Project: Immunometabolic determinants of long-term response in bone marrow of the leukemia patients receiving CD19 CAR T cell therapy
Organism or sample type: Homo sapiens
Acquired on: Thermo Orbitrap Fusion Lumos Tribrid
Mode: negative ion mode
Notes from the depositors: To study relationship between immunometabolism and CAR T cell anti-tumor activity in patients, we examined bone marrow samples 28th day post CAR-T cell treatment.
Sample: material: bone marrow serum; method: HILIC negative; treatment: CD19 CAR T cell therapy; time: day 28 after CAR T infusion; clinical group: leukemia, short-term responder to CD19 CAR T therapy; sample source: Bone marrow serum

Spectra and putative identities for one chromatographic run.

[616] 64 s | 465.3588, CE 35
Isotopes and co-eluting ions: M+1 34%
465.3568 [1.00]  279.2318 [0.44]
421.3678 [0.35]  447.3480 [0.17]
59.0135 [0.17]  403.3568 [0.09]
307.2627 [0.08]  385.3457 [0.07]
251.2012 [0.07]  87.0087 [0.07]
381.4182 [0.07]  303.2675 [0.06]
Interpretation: The ion is C28H49O5-. (p = 0.91).
Fragment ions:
  465.3568 precursor
  421.3678 C27H49O3-
  403.3568 C27H47O2-
  385.3457 C27H45O-
  307.2627 C20H35O2-
  303.2675 C21H35O-
  279.2318 C18H31O2-
  251.2012 C16H27O2-
  87.0087 C3H3O3-
  59.0135 C2H3O2-

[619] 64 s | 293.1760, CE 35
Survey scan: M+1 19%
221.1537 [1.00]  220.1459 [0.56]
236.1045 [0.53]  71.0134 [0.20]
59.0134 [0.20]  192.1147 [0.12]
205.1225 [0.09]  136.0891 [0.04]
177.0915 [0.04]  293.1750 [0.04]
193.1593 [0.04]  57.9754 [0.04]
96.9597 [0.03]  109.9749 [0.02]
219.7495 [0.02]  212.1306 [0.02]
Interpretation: The ion is C17H25O4-. Class: Prenol lipids. (p = 1.00).
Fragment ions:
  293.1750 precursor
  236.1045 C13H16O4-•
  221.1537 C14H21O2-
  220.1459 C14H20O2-•
  205.1225 C13H17O2-
  192.1147 C12H16O2-•
  71.0134 C3H3O2-
  59.0134 C2H3O2-

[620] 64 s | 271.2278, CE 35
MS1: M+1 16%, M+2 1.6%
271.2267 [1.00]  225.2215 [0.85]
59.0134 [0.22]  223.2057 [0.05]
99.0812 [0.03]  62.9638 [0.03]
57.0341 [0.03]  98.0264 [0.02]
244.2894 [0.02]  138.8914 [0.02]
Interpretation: The ion is C16H31O3-. Class: Fatty Acyls. (p = 1.00).
Fragment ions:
  271.2267 precursor
  225.2215 C15H29O-
  223.2057 C15H27O-
  59.0134 C2H3O2-

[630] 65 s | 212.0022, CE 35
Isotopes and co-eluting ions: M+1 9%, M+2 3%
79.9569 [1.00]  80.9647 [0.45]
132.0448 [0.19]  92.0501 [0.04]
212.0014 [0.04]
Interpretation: C8H6NO4S-; most likely C8H7NO4S as [M-H]-. No structure assigned. Class: Organic sulfuric acids and derivatives. (p = 0.98).
Structure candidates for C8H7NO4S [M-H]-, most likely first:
  Indoxyl sulfate, O=S(=O)(O)Oc1c[nH]c2ccccc12 (0.30)
  O=S(=O)(O)Oc1ccc2[nH]ccc2c1 (in silico) (0.03)
  other (0.67)
Fragment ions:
  212.0014 precursor
  132.0448 C8H6NO-
  92.0501 C6H6N-
  80.9647 HO3S-

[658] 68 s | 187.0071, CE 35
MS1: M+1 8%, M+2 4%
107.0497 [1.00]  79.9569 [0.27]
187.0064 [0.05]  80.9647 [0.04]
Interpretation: C7H7O4S-; most likely C7H8O4S as [M-H]-. No structure assigned. Class: Organic sulfuric acids and derivatives. (p = 1.00).
Structure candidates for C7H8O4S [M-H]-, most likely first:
  p-Cresol sulfate, Cc1ccc(OS(=O)(=O)O)cc1 (0.47)
  o-cresol sulfate, Cc1ccccc1OS(=O)(=O)O (0.05)
  other (0.48)
Fragment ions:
  187.0064 precursor
  107.0497 C7H7O-
  80.9647 HO3S-

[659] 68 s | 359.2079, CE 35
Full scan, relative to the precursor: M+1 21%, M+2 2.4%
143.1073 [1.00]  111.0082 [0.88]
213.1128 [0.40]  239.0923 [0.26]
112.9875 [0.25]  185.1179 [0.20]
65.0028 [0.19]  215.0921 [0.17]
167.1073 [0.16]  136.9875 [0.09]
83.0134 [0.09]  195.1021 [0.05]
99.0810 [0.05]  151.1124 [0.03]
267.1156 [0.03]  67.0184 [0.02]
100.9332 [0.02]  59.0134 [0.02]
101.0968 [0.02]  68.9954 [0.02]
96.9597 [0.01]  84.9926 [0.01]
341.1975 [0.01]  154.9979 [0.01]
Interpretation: C18H31O7-; most likely C18H32O7 as [M-H]-. No structure assigned. Class: Carboxylic acids and derivatives. (p = 1.00).
Structure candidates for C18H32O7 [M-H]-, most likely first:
  CCCCCCOC(=O)CC(O)(CC(=O)OCCCCCC)C(=O)O (0.57)
  5-hexoxy-3-hexoxycarbonyl-3-hydroxy-5-oxopentanoic acid, CCCCCCOC(=O)CC(O)(CC(=O)O)C(=O)OCCCCCC (0.06)
  other (0.37)
Fragment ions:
  215.0921 C10H15O5-
  213.1128 C11H17O4-
  195.1021 C11H15O3-
  185.1179 C10H17O3-
  167.1073 C10H15O2-
  143.1073 C8H15O2-
  112.9875 C4HO4-
  111.0082 C5H3O3-
  99.0810 C6H11O-
  83.0134 C4H3O2-
  65.0028 C4HO-

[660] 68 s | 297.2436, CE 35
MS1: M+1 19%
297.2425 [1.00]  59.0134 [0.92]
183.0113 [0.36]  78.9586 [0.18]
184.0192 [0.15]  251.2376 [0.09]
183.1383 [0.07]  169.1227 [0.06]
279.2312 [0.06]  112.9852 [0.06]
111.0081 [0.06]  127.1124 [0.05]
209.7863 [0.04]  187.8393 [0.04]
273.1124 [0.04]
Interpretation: The ion is C18H33O3-. (p = 1.00).
Fragment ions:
  297.2425 precursor
  279.2312 C18H31O2-
  251.2376 C17H31O-
  183.1383 C11H19O2-
  169.1227 C10H17O2-
  127.1124 C8H15O-
  59.0134 C2H3O2-

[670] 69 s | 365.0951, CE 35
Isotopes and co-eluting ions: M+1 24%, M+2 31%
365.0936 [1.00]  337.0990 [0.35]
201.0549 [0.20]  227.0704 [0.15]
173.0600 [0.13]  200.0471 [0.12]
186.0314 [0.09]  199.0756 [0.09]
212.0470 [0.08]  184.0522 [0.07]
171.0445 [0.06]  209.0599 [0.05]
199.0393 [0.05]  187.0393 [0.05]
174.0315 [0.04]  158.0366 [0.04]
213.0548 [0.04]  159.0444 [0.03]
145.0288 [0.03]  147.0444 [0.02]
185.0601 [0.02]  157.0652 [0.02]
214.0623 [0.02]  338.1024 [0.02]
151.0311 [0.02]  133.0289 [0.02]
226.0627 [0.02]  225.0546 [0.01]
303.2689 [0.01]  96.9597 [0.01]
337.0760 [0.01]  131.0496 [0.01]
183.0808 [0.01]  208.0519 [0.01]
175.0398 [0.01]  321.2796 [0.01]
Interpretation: Level 2: Atovaquone | C22H19ClO3 | [M-H]- | O=C1C(=O)c2ccccc2C(O)=C1C1CCC(c2ccc(Cl)cc2)CC1. Belongs to Naphthalenes.
Fragment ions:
  365.0936 precursor
  337.0990 C21H18ClO2-
  227.0704 C14H11O3-
  213.0548 C13H9O3-
  212.0470 C13H8O3-•
  209.0599 C14H9O2-
  201.0549 C12H9O3-
  200.0471 C12H8O3-•
  199.0756 C13H11O2-
  199.0393 C12H7O3-
  186.0314 C11H6O3-•
  185.0601 C12H9O2-
  184.0522 C12H8O2-•
  174.0315 C10H6O3-•
  173.0600 C11H9O2-
  171.0445 C11H7O2-
  158.0366 C10H6O2-•
  145.0288 C9H5O2-

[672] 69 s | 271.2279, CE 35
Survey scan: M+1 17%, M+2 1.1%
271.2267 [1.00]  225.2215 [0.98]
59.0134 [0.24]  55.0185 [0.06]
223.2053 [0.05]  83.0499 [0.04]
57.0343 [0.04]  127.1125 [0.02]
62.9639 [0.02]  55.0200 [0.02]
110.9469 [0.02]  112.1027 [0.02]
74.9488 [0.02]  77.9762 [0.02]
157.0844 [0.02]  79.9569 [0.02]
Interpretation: The ion is C16H31O3-. Class: Fatty Acyls. (p = 1.00).
Fragment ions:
  271.2267 precursor
  225.2215 C15H29O-
  223.2053 C15H27O-
  59.0134 C2H3O2-
  55.0185 C3H3O-

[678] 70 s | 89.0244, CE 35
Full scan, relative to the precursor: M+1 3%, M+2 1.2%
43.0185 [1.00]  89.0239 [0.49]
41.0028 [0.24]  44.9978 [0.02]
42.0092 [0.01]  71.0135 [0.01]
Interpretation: The ion is C3H5O3-. (p = 1.00).
Fragment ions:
  89.0239 precursor
  43.0185 C2H3O-
  41.0028 C2HO-

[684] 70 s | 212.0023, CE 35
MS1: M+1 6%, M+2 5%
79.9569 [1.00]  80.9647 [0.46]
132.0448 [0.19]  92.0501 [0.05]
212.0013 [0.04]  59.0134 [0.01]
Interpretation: C8H6NO4S-; most likely C8H7NO4S as [M-H]-. No structure assigned. Class: Organic sulfuric acids and derivatives. (p = 0.98).
Structure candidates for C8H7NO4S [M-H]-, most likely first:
  Indoxyl sulfate, O=S(=O)(O)Oc1c[nH]c2ccccc12 (0.30)
  O=S(=O)(O)Oc1ccc2[nH]ccc2c1 (in silico) (0.03)
  other (0.67)
Fragment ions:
  212.0013 precursor
  132.0448 C8H6NO-
  92.0501 C6H6N-
  80.9647 HO3S-

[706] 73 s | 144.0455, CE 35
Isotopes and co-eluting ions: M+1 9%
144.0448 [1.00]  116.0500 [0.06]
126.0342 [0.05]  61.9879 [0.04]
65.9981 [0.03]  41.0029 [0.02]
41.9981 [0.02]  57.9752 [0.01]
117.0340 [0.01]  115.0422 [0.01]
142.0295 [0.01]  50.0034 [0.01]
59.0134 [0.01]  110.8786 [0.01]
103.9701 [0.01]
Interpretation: The ion is C9H6NO-. (p = 1.00).
Fragment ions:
  144.0448 precursor
  117.0340 C8H5O-
  116.0500 C8H6N-
  115.0422 C8H5N-•
  65.9981 C3NO-
  50.0034 C3N-
  41.9981 CNO-
  41.0029 C2HO-

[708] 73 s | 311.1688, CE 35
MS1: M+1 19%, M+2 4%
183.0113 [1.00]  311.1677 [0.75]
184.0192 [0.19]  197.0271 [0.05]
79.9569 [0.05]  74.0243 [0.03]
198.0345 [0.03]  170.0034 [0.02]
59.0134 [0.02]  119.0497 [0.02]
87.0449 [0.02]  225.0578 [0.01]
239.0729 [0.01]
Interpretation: C17H27O3S-; most likely C17H28O3S as [M-H]-. No structure assigned. Class: Benzene and substituted derivatives. (p = 0.99).
Structure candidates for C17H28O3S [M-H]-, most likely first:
  4-undecan-3-ylbenzenesulfonic acid, CCCCCCCCC(CC)c1ccc(S(=O)(=O)O)cc1 (0.13)
  4-undecan-6-ylbenzenesulfonic acid, CCCCCC(CCCCC)c1ccc(S(=O)(=O)O)cc1 (0.11)
  C11-LAS, CCCCCCC(CCCC)c1ccc(S(=O)(=O)O)cc1 (0.07)
  4-undecan-2-ylbenzenesulfonic acid, CCCCCCCCCC(C)c1ccc(S(=O)(=O)O)cc1 (0.07)
  other (0.62)
Fragment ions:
  311.1677 precursor
  197.0271 C9H9O3S-
  184.0192 C8H8O3S-•
  183.0113 C8H7O3S-

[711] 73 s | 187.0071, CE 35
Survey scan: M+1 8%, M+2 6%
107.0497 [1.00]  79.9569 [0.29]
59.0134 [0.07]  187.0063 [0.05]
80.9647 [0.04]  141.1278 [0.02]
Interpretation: C7H7O4S-; most likely C7H8O4S as [M-H]-. No structure assigned. Class: Organic sulfuric acids and derivatives. (p = 1.00).
Structure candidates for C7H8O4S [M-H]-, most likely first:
  p-Cresol sulfate, Cc1ccc(OS(=O)(=O)O)cc1 (0.47)
  o-cresol sulfate, Cc1ccccc1OS(=O)(=O)O (0.05)
  other (0.48)
Fragment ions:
  187.0063 precursor
  107.0497 C7H7O-
  80.9647 HO3S-
  59.0134 C2H3O2-

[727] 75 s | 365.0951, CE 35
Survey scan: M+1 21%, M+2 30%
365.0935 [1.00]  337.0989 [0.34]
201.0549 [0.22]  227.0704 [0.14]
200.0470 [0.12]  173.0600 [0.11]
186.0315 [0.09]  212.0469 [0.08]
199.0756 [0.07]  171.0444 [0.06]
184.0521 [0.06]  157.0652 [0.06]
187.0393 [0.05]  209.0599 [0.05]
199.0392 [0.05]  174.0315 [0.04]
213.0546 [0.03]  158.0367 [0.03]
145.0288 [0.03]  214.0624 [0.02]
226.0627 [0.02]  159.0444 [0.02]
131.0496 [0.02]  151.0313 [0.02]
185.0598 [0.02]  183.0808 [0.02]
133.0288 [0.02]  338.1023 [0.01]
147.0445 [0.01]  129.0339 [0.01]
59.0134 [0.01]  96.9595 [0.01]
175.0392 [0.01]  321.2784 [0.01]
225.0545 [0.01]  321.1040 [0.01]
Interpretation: C22H19ClO3, seen as [M-H]-. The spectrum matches Atovaquone, O=C1C(=O)c2ccccc2C(O)=C1C1CCC(c2ccc(Cl)cc2)CC1 (MSI level 2). (Benzenoids > Naphthalenes).
Fragment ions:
  365.0935 precursor
  337.0989 C21H18ClO2-
  227.0704 C14H11O3-
  213.0546 C13H9O3-
  212.0469 C13H8O3-•
  209.0599 C14H9O2-
  201.0549 C12H9O3-
  200.0470 C12H8O3-•
  199.0756 C13H11O2-
  199.0392 C12H7O3-
  186.0315 C11H6O3-•
  185.0598 C12H9O2-
  184.0521 C12H8O2-•
  174.0315 C10H6O3-•
  173.0600 C11H9O2-
  171.0444 C11H7O2-
  145.0288 C9H5O2-

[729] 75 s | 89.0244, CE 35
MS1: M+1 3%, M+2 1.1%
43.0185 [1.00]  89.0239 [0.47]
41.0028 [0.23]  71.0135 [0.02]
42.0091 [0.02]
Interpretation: The ion is C3H5O3-. (p = 1.00).
Fragment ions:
  89.0239 precursor
  43.0185 C2H3O-
  41.0028 C2HO-

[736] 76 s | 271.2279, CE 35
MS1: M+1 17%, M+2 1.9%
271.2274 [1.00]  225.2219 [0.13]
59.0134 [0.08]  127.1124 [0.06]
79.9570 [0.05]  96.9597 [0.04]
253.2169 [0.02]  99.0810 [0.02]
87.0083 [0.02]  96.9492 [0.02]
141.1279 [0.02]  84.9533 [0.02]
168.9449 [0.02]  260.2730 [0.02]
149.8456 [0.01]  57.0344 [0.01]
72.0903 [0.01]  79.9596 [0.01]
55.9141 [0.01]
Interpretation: The ion is C16H31O3-. Class: Fatty Acyls. (p = 1.00).
Fragment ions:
  271.2274 precursor
  253.2169 C16H29O2-
  225.2219 C15H29O-
  141.1279 C9H17O-
  127.1124 C8H15O-
  99.0810 C6H11O-
  87.0083 C3H3O3-
  59.0134 C2H3O2-
  57.0344 C3H5O-

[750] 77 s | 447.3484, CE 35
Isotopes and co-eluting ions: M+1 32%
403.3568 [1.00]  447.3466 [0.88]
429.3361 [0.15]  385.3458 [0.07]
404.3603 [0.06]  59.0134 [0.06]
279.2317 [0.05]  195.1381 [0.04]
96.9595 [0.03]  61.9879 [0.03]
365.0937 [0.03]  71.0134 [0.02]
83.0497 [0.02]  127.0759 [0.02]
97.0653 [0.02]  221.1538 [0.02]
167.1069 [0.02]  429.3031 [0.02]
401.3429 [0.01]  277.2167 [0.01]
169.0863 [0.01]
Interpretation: The ion is C28H47O4-. Class: Fatty Acyls. (p = 1.00).
Fragment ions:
  447.3466 precursor
  429.3361 C28H45O3-
  403.3568 C27H47O2-
  385.3458 C27H45O-
  279.2317 C18H31O2-
  59.0134 C2H3O2-
